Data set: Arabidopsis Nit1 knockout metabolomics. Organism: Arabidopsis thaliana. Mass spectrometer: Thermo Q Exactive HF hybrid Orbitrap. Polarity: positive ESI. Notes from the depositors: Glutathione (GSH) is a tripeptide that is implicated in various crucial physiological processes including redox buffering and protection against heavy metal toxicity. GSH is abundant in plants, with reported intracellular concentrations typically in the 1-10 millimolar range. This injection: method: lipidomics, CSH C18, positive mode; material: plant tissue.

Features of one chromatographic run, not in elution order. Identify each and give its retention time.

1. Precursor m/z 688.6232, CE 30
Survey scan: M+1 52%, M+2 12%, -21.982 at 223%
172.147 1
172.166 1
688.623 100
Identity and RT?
Lipid Cer 42:1;O3 (C42H83NO4, [M+Na]+); chains and positions are not fixed. This ion alone may not settle the call. Confidence 0.90. Retention time: 7.5 min.

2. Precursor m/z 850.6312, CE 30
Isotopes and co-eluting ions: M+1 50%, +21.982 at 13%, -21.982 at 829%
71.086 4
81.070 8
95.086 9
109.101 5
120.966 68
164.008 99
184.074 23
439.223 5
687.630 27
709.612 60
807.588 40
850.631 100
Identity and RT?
Ion formula C47H90NNaO8P+; adduct and structure open. Likely class: Glycerophospholipids. Confidence 0.92. Retention time: 7.7 min.

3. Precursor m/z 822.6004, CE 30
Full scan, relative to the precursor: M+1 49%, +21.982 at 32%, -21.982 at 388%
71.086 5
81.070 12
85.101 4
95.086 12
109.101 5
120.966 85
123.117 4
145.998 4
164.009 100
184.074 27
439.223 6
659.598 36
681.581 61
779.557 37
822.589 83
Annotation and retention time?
Ion formula C45H86NNaO8P+; adduct and structure open. Likely class: Glycerophospholipids. Confidence 0.92. Retention time: 7.1 min.

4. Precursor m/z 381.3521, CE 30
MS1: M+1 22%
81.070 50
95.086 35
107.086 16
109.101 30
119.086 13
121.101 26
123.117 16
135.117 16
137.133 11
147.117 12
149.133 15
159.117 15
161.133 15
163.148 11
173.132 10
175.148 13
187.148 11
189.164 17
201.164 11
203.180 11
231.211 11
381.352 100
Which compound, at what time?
Ion formula C28H45+; adduct and structure open. Likely class: Steroids and steroid derivatives. Confidence 0.98. Retention time: 8.3 min.

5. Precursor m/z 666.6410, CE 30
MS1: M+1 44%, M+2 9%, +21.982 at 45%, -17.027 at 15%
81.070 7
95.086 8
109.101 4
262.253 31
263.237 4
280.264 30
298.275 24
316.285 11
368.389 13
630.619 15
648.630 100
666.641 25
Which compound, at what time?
Ion formula C42H84NO4+; adduct and structure open. Likely class: Sphingolipids. Confidence 1.00. Retention time: 7.5 min.

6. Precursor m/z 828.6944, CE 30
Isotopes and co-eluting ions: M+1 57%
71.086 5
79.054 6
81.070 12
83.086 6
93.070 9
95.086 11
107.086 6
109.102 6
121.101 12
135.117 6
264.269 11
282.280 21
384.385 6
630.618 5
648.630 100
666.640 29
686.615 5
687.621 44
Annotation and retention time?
Lipid HexCer 42:1;O3 (C48H93NO9, [M+H]+); chains and positions are not fixed. Confidence 0.94. Retention time: 7.3 min.

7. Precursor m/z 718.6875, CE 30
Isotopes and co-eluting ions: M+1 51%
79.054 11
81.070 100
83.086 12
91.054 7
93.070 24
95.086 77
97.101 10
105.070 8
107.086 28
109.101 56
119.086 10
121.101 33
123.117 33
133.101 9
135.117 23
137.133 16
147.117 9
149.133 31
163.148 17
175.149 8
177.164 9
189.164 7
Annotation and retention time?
Best formula C50H84O as [M+NH4]+; not identified further. Retention time: 8.6 min.

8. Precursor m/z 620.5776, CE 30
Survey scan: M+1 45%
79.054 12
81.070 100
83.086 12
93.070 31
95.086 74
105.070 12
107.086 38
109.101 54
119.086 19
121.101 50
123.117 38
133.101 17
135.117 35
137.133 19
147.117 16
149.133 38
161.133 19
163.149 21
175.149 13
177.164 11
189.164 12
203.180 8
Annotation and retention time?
Ion formula probably C43H74NO+. Likely class: Prenol lipids. Confidence 0.76. Retention time: 7.5 min.

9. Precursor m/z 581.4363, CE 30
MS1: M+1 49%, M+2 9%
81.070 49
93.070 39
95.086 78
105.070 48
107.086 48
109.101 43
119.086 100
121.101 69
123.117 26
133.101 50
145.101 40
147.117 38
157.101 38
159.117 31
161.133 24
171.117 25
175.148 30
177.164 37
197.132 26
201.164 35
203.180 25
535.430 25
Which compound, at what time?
Ion formula probably C41H57O2+. Confidence 0.72. Retention time: 8.3 min.

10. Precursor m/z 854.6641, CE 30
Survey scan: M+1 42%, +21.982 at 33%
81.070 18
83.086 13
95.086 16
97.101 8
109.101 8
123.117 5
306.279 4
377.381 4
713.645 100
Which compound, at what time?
Level 3: PE 44:3 | C49H92NO8P | [M+H]+. Retention time: 7.6 min.

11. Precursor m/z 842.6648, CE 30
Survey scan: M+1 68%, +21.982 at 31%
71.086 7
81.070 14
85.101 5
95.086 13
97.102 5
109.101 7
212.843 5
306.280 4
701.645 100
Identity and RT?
[M+H]+ of PE 43:2, C48H92NO8P (rule-based lipid annotation). Retention time: 8.0 min.
